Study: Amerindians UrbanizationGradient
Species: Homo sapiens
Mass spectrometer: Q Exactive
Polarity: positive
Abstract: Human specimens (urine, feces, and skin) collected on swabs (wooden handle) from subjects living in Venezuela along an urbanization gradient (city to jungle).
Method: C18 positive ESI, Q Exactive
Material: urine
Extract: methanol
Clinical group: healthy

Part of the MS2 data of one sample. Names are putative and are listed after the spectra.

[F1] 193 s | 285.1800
55.0549=2
69.0703=17 C5H9+
81.0702=3
83.0607=8 C4H7N2+
84.0447=20 C4H6NO+
85.0286=4 C4H5O2+
93.0700=2
95.0857=2
97.1013=2
101.0711=10 C4H9N2O+
111.1170=5 C8H15+
121.1014=3
129.0660=26 C5H9N2O2+
130.0501=100 C5H8NO3+
139.1120=22 C9H15O+
147.0767=41 C5H11N2O3+
156.1387=10 C9H18NO+
222.1494=2
239.1763=2
240.1596=2
268.1544=8 C14H22NO4+ loss of NH3
285.1811=21 C14H25N2O4+ precursor
[F2] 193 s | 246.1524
56.0501=5 C3H6N+
61.0112=8 C2H5S+
67.0547=13 C5H7+
69.0703=7 C5H9+
79.0545=3
81.0702=12 C6H9+
83.0495=3
84.0447=10 C4H6NO+
91.0544=30 C7H7+
93.0701=5 C7H9+
105.0701=7 C8H9+
107.0857=21 C8H11+
109.1014=100 C8H13+
110.1047=3
123.1170=9 C9H15+
129.0659=18
133.1014=33 C10H13+
136.0759=7
141.0735=3
151.1120=19 C10H15O+ loss of C2H9NOS
218.1293=4
229.1260=36 C12H21O2S+ loss of NH3
[F3] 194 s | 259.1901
67.0547=48 C5H7+
71.0860=60 C5H11+
79.0545=30 C6H7+
81.0702=67 C6H9+
85.1015=58 C6H13+
93.0701=56 C7H9+
95.0857=84 C7H11+
99.0807=56 C6H11O+
107.0857=47 C8H11+
109.1014=42 C8H13+
113.0963=70 C7H13O+
121.1014=79 C9H13+
135.1170=77 C10H15+
139.1120=100 C9H15O+
163.1121=36 C11H15O+ loss of C3H12O3
163.1485=41 C12H19+ loss of C2H8O4
181.1226=92 C11H17O2+ loss of C3H10O2
187.1485=35 C14H19+ loss of H8O4
199.1327=28 C11H19O3+ loss of C3H8O
205.1591=63 C14H21O+ loss of 3 H2O
223.1696=77 C14H23O2+ loss of 2 H2O
241.1435=28
[F4] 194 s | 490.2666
60.0814=7 C3H10N+
69.0704=8 C5H9+
73.0289=4
83.0859=2
85.0287=100 C4H5O2+
107.0856=2
111.1169=2
129.1274=2
135.1170=4
141.0181=2
144.1021=3
149.0237=6 C8H5O3+
150.0269=3
153.1277=14 C10H17O+
157.0500=9 C7H9O4+
167.0341=3
171.1380=4 C10H19O2+
255.1594=31 C14H23O4+
314.2324=89 C17H32NO4+
315.2355=7
447.3484=2
490.2654=23 C23H40NO10+ precursor
[F5] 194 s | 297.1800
67.0547=12 C5H7+
69.0704=9 C5H9+
81.0702=19 C6H9+
83.0606=10 C4H7N2+
84.0447=30 C4H6NO+
85.0287=11 C4H5O2+
93.0700=9 C7H9+
95.0858=8 C7H11+
101.0712=16 C4H9N2O+
105.0701=7 C8H9+
107.0856=10 C8H11+
109.1014=27 C8H13+
123.1171=10 C9H15+
129.0660=32 C5H9N2O2+
130.0502=100 C5H8NO3+
133.1014=18 C10H13+
147.0767=45 C5H11N2O3+
151.1121=28 C10H15O+
168.1388=8 C10H18NO+
233.1543=9
261.1490=11
279.1591=13
[F6] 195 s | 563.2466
85.0284=2
180.1021=2
181.0113=4 C6H6NaO5+
199.0216=29 C6H8NaO6+
387.2151=100 C21H32NaO5+
388.2182=10
405.2248=3
428.2405=2
563.2457=20 C27H40NaO11+ precursor
[F7] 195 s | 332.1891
67.0547=11 C5H7+
81.0702=38 C6H9+
85.0286=15 C4H5O2+
93.0701=18 C7H9+
95.0857=33 C7H11+
107.0857=13 C8H11+
109.1014=11 C8H13+
121.0650=24 C8H9O+
131.0857=14 C10H11+
135.0806=21 C9H11O+
149.1328=30 C11H17+
159.1172=20 C12H15+
173.1329=67 C13H17+
183.1171=15 C14H15+
191.1433=39 C13H19O+
201.1277=46 C14H17O+
209.1539=32 C13H21O2+
219.1385=100 C14H19O2+
237.1489=67 C14H21O3+ loss of C2H9NOS
255.1594=87 C14H23O4+ loss of C2H7NS
315.1622=41 C16H27O4S+ loss of NH3
332.1899=23 C16H30NO4S+ precursor
[F8] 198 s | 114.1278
55.0549=100 C4H7+ loss of C3H9N
56.0582=2
67.0548=2
68.0500=3
69.0340=5
69.0704=40 C5H9+ loss of C2H7N
71.0296=49
71.0860=3
72.0812=8 C4H10N+ loss of C3H6
72.9376=8
73.0288=5
73.0652=4
80.0347=12
86.0715=7
87.0442=5
90.9478=4
97.0285=3
97.0653=4
97.1014=17 C7H13+ loss of NH3
100.0244=2
104.0820=3
114.1280=97 C7H16N+ precursor
[F9] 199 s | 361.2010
60.0813=5
81.0702=5 C6H9+
85.0287=33 C4H5O2+
93.0701=7 C7H9+
95.0858=5 C7H11+
97.0650=4 C6H9O+
105.0701=7 C8H9+
107.0857=7 C8H11+
121.0650=16 C8H9O+
121.1013=9 C9H13+
135.0806=5 C9H11O+
135.1169=4 C10H15+
145.1013=8 C11H13+
147.0806=5 C10H11O+
163.1120=67 C11H15O+
265.1584=4 C19H21O+ loss of C2H8O4
267.1746=4 C19H23O+ loss of C2H6O4
283.1658=4
299.1641=5 C19H23O3+ loss of C2H6O2
301.1797=5 C19H25O3+ loss of C2H4O2
343.1910=8 C21H27O4+ loss of H2O
361.2017=100 C21H29O5+ precursor
[F10] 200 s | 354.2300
60.0814=20 C3H10N+
67.0547=16 C5H7+
79.0546=8 C6H7+
81.0339=6 C5H5O+
81.0702=19 C6H9+
85.0287=21 C4H5O2+
85.0650=7 C5H9O+
91.0544=10 C7H7+
93.0702=9 C7H9+
95.0857=19 C7H11+
105.0701=17 C8H9+
107.0858=24 C8H11+
109.1014=7 C8H13+
123.1169=7 C9H15+
133.1014=38 C10H13+
144.1020=6 C7H14NO2+
147.1169=6 C11H15+
151.1121=18 C10H15O+
189.0551=7 C11H9O3+
193.1227=10 C12H17O2+
274.1438=10 C16H20NO3+ loss of C3H12O2
354.2285=100 C19H32NO5+ precursor
[F11] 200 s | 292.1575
57.0705=5 C4H9+
69.0703=51 C5H9+
76.0219=5 C2H6NS+
81.0702=12 C6H9+
83.0858=11 C6H11+
93.0701=13 C7H9+
95.0857=15 C7H11+
97.0650=18 C6H9O+
107.0857=17 C8H11+
109.1014=9 C8H13+
111.0807=5 C7H11O+
111.1170=12 C8H15+
122.0272=26 C3H8NO2S+
130.0501=14 C5H8NO3+
135.1170=66 C10H15+
143.0891=23 C8H15S+
153.1277=100 C10H17O+
164.0379=10 C5H10NO3S+
171.1383=24 C10H19O2+
187.1154=8 C10H19OS+
275.1312=39 C13H23O4S+ loss of NH3
292.1574=9 C13H26NO4S+ precursor
[F12] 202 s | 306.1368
55.0185=19 C3H3O+
55.0548=8 C4H7+
76.0219=37 C2H6NS+
84.0446=8 C4H6NO+
88.0395=4 C3H6NO2+
97.1014=12 C7H13+
102.0551=4
118.0323=61 C4H8NOS+
122.0272=3
125.0963=60 C8H13O+
130.0501=9 C5H8NO3+
143.1071=3
146.0273=49 C5H8NO2S+
180.1022=100 C10H14NO2+
181.1056=21
200.1105=31 C10H18NOS+
218.1216=7 C10H20NO2S+ loss of C3H4O3
224.1108=9 C12H18NOS+ loss of CH6O4
242.1213=8 C12H20NO2S+ loss of CH2O2 + H2O
246.1162=5 C11H20NO3S+ loss of C2H4O2
247.0999=5 C11H19O4S+ loss of C2H5NO
260.1315=13 C12H22NO3S+ loss of CH2O2
[F13] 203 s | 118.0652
53.0392=4
58.0657=17
59.0735=23
72.0812=9
76.0219=4
77.0388=4
79.0545=2
91.0544=94 C7H7+ loss of HCN
95.0493=53
96.0527=2
105.0450=9
115.0544=9
118.0654=100 C8H8N+ precursor
[F14] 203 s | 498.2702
81.0702=11 C6H9+
85.0287=3
141.0184=21 C6H5O4+
145.1015=3
157.1015=3
162.1128=21 C7H16NO3+
195.1173=3
197.1329=2
199.1483=4
205.1229=3
209.1327=3
211.1483=4
213.1641=11 C16H21+
229.1592=6 C16H21O+
231.1747=7 C16H23O+
241.1953=3
251.1796=23 C19H23+
269.1901=34 C19H25O+
270.1933=3
287.2005=100 C19H27O2+
288.2039=9
305.2107=11 C19H29O3+
[F15] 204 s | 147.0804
55.0185=4 C3H3O+ loss of C7H8
64.9278=3
76.0219=7
79.0546=14 C6H7+ loss of C4H4O
81.0338=3
84.0445=3
91.0544=87 C7H7+ loss of C3H4O
92.0577=4
103.0545=2
105.0701=25 C8H9+ loss of C2H2O
107.0493=8 C7H7O+ loss of C3H4
117.0701=15 C9H9+ loss of CH2O
118.0653=5
119.0857=47 C9H11+ loss of CO
120.0886=2
123.9646=18
124.0152=9
128.0624=2
129.0700=12 C10H9+ loss of H2O
132.0571=3
137.0962=8
147.0807=100 C10H11O+ precursor
[F16] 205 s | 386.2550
60.0814=25 C3H10N+
81.0702=8 C6H9+
85.0287=100 C4H5O2+
93.0701=5 C7H9+
95.0857=9 C7H11+
97.0649=4 C6H9O+
105.0701=5 C8H9+
119.0858=5 C9H11+
121.1015=5 C9H13+
123.0808=5 C8H11O+
133.1015=6 C10H13+
144.1022=8 C7H14NO2+
147.1173=7 C11H15+
161.1329=26 C12H17+
171.1172=13 C13H15+
179.1434=12 C12H19O+
189.1278=15 C13H17O+
207.1385=22 C13H19O2+
211.1328=7 C12H19O3+
225.1489=10 C13H21O3+
281.1747=8 C16H25O4+
386.2549=99 C20H36NO6+ precursor
[F17] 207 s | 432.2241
67.0547=7 C5H7+
81.0702=7 C6H9+
93.0701=6 C7H9+
95.0857=11 C7H11+
97.0650=5 C6H9O+
109.1014=57 C8H13+
119.0858=9 C9H11+
123.0807=7 C8H11O+
133.1014=6 C10H13+
137.0964=8 C9H13O+
145.1015=7 C11H13+
161.1328=14 C12H17+
173.1178=11 C9H17O3+
175.1485=10 C13H19+
185.1328=16 C14H17+
197.1539=7 C12H21O2+
203.1435=11 C14H19O+
211.1697=12 C13H23O2+
221.1542=21 C14H21O2+
239.1646=100 C14H23O3+
240.1680=6
266.1025=9
[F18] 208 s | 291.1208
67.0547=5 C5H7+
69.0704=7 C5H9+
77.0059=9
79.0545=5 C6H7+
81.0702=11 C6H9+
85.0286=6 C4H5O2+
93.0701=8 C7H9+
94.0322=7
95.0857=12 C7H11+
107.0858=7 C8H11+
109.1014=7 C8H13+
119.0858=5 C9H11+
121.1016=5 C9H13+
123.1169=5 C9H15+
131.0856=6 C10H11+
133.1017=7 C10H13+
135.1170=7 C10H15+
145.1016=6 C11H13+
147.1171=5 C11H15+
255.2122=7
273.1848=9
291.1204=100 C14H20NaO5+ precursor
[F19] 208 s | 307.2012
55.0548=2
83.0858=5 C6H11+
122.0966=36 C8H12N+
123.0998=1
126.0915=8 C7H12NO+
164.1073=10 C10H14NO+
182.1178=100 C10H16NO2+
183.1212=5
247.1806=19 C15H23N2O+ loss of C2H4O2
248.1840=2
289.1911=2
307.2013=10 C17H27N2O3+ precursor
[F20] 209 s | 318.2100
81.0702=58 C6H9+
93.0700=37 C7H9+
95.0857=50 C7H11+
107.0856=31 C8H11+
109.1015=26 C8H13+
119.0857=19 C9H11+
121.1014=34 C9H13+
122.0272=30 C3H8NO2S+
130.0500=26 C5H8NO3+
135.1169=26 C10H15+
147.1170=33 C11H15+
149.1329=20 C11H17+
161.0600=47
161.1330=24 C12H17+
162.0223=100 C5H8NO3S+
163.1485=44 C12H19+
177.1640=21 C13H21+
187.1484=32 C14H19+
213.1312=66 C12H21OS+
223.1697=35 C14H23O2+ loss of C2H9NOS
301.1826=70 C16H29O3S+ loss of NH3
318.2122=27 C16H32NO3S+ precursor
[F21] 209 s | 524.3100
56.0501=15
67.0547=20 C5H7+
81.0702=29 C6H9+
83.0858=14 C6H11+
93.0701=15 C7H9+
95.0857=18 C7H11+
107.0858=14 C8H11+
109.1017=15 C8H13+
133.1015=18 C10H13+
135.1169=15 C10H15+
141.0185=40 C6H5O4+
149.1328=38 C11H17+
159.1172=19 C12H15+
173.1178=43 C9H17O3+
177.1279=14 C12H17O+
185.1175=17 C10H17O3+
195.1383=100 C12H19O2+
213.1488=60 C12H21O3+
218.1294=31 C14H18O2+•
277.2167=59 C18H29O2+
295.2281=32 C18H31O3+
331.2268=21 C21H31O3+
[F22] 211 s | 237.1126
81.0702=6 C6H9+
93.0701=6 C7H9+
95.0857=12 C7H11+
107.0858=6 C8H11+
109.1014=8 C8H13+
121.0650=4 C8H9O+
121.1014=6 C9H13+
135.0806=37 C9H11O+
147.0809=4
149.0965=7 C10H13O+ loss of C3H4O3
150.0076=6
161.0964=4 C11H13O+ loss of C2H4O3
163.0757=73 C10H11O2+ loss of C3H6O2
177.0913=15 C11H13O2+ loss of C2H4O2
177.1274=6
191.1069=7 C12H15O2+ loss of CH2O2
191.1431=4
193.0864=11 C11H13O3+ loss of C2H4O
195.1019=100 C11H15O3+ loss of C2H2O
196.1055=4
219.1388=5
237.1127=5 C13H17O4+ precursor
[F23] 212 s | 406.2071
69.0703=6 C5H9+
79.0545=8 C6H7+
81.0701=8 C6H9+
93.0701=18 C7H9+
95.0857=8 C7H11+
107.0857=8 C8H11+
121.0649=7 C8H9O+
125.0600=11 C7H9O2+
125.1327=7
133.1014=10 C10H13+
135.0809=6 C9H11O+
135.1170=92 C10H15+
139.0756=11 C8H11O2+
143.0705=8
149.1327=12 C11H17+
153.0916=7 C9H13O2+
153.1276=60 C10H17O+
159.1171=10 C12H15+
177.1277=42 C12H17O+
195.1382=100 C12H19O2+
196.1416=6
213.1488=21
[F24] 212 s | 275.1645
67.0547=5 C5H7+
81.0702=10 C6H9+
93.0700=5 C7H9+
95.0857=10 C7H11+
98.9755=6
107.0857=5 C8H11+
109.1014=8 C8H13+
116.9863=6
119.0855=5 C9H11+
133.1015=8 C10H13+
137.0600=50 C8H9O2+
149.0600=10 C9H9O2+
163.0756=25 C10H11O2+
175.0758=5 C11H11O2+
177.0913=100 C11H13O2+ loss of C6H10O
178.0946=6
189.0914=13 C12H13O2+ loss of C5H10O
190.9868=5
191.1072=9 C12H15O2+ loss of C5H8O
201.0913=6 C13H13O2+ loss of C4H10O
257.1541=14 C17H21O2+ loss of H2O
275.1646=16 C17H23O3+ precursor
[F25] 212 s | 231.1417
55.0548=9 C4H7+
57.0704=11 C4H9+
61.0112=51 C2H5S+
67.0547=9 C5H7+
69.0703=87 C5H9+
71.0496=9 C4H7O+
73.0288=8 C3H5O2+
79.0546=12 C6H7+
81.0702=23 C6H9+
83.0858=20 C6H11+
93.0701=32 C7H9+
95.0857=27 C7H11+
97.0650=37 C6H9O+
107.0857=39 C8H11+
109.1014=16 C8H13+
111.0806=12 C7H11O+
111.1170=16 C8H15+
135.1170=100 C10H15+ loss of C2H8O2S
143.0891=8 C8H15S+ loss of C4H8O2
153.1277=67 C10H17O+ loss of C2H6OS
171.1383=11 C10H19O2+ loss of C2H4S
231.1414=8 C12H23O2S+ precursor

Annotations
F1 (285.1800): Composition C14H25N2O4+; not identified further. Likely class: Carboxylic acids and derivatives. Estimated probability 1.00.
F2 (246.1524): Composition C12H24NO2S+; not identified further. Estimated probability 0.97.
F3 (259.1901): Ion formula probably C14H27O4+.
F4 (490.2666): Composition C23H40NO10+; not identified further. Likely class: Fatty Acyls.
F5 (297.1800): C15H25N2O4+; most likely C15H24N2O4 as [M+H]+. No structure assigned. Likely class: Carboxylic acids and derivatives. Estimated probability 0.71.
F6 (563.2466): C27H40NaO11+; most likely C27H40O11 as [M+Na]+. No structure assigned. Estimated probability 0.98.
Possible structures for C27H40O11 [M+Na]+ (probability): Tetrahydroaldosterone-3-glucuronide, CC12CCC(OC3OC(C(=O)O)C(O)C(O)C3O)CC1CCC1C2C2CC3(C(O)O2)C(C(=O)CO)CCC13 (0.17); CC12CCC(O)CC1CCC1C2C(=O)CC2(C)C1CCC2(O)C(=O)COC1OC(C(=O)O)C(O)C(O)C1O (0.12); other (0.71)
F7 (332.1891): Composition C16H30NO4S+; not identified further. Estimated probability 0.90.
F8 (114.1278): Composition C7H16N+; not identified further. May be an in-source fragment.
F9 (361.2010): C21H29O5+; most likely C21H28O5 as [M+H]+. No structure assigned. Estimated probability 0.97.
Possible structures for C21H28O5 [M+H]+ (probability): Cortisone, CC12CCC(=O)C=C1CCC1C2C(=O)CC2(C)C1CCC2(O)C(=O)CO (0.33); CC12CCC(=O)C=C1CCC1C2C(=O)CC2(C)C(C(=O)CO)CCC12O (0.05); CC(=O)C1CCC2C3CCC4=CC(=O)C(O)(O)CC4(C)C3C(=O)CC12C (0.05); other (0.57)
F10 (354.2300): C19H32NO5+; most likely C19H31NO5 as [M+H]+. No structure assigned. Estimated probability 0.93.
Possible structures for C19H31NO5 [M+H]+ (probability): CCC=CCC1C(=O)CCC1CC(=O)OC(CC(=O)[O-])C[N+](C)(C)C (in silico) (0.18); other (0.82)
F11 (292.1575): C13H26NO4S+; most likely C13H25NO4S as [M+H]+. No structure assigned. Likely class: Carboxylic acids and derivatives. Estimated probability 0.99.
Possible structures for C13H25NO4S [M+H]+ (probability): CCCCCCCC(CC(=O)O)SCC(N)C(=O)O (in silico) (0.17); other (0.83)
F12 (306.1368): C13H24NO5S+; most likely C13H23NO5S as [M+H]+. No structure assigned.
F13 (118.0652): Composition C8H8N+; not identified further. Estimated probability 0.98.
F14 (498.2702): Composition C25H40NO9+; not identified further. Likely class: Steroids and steroid derivatives.
F15 (147.0804): Composition C10H11O+; not identified further.
F16 (386.2550): Lipid: CAR 13:2;O2 (C20H35NO6, [M+H]+).
F17 (432.2241): Composition C20H34NO9+; not identified further. Estimated probability 0.98.
F18 (291.1208): Composition C14H20NaO5+; not identified further. This ion alone may not settle the call.
F19 (307.2012): Ion formula probably C17H27N2O3+. Estimated probability 0.51.
F20 (318.2100): Ion formula probably C16H32NO3S+. Estimated probability 0.76.
F21 (524.3100): C24H46NO11+; most likely C24H42O11 as [M+NH4]+. No structure assigned. Estimated probability 0.98.
F22 (237.1126): Composition C13H17O4+; not identified further.
F23 (406.2071): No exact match. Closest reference: 2-[2-[(Z)-pent-2-enyl]-3-[3,4,5-trihydroxy-6-(hydroxymethyl)oxan-2-yl]oxycyclopentyl]acetic acid, CCC=CCC1C(CC(=O)O)CCC1OC1OC(CO)C(O)C(O)C1O ([M+NH4]+ 392.2279), shifted by +13.9793 (+O -H2). Likely C18H28O9, observed as [M+NH4]+. Reads as CH2 oxidized to a carbonyl. The link is tentative.
F24 (275.1645): Composition C17H23O3+; not identified further. Estimated probability 1.00.
F25 (231.1417): Composition C12H23O2S+; not identified further.
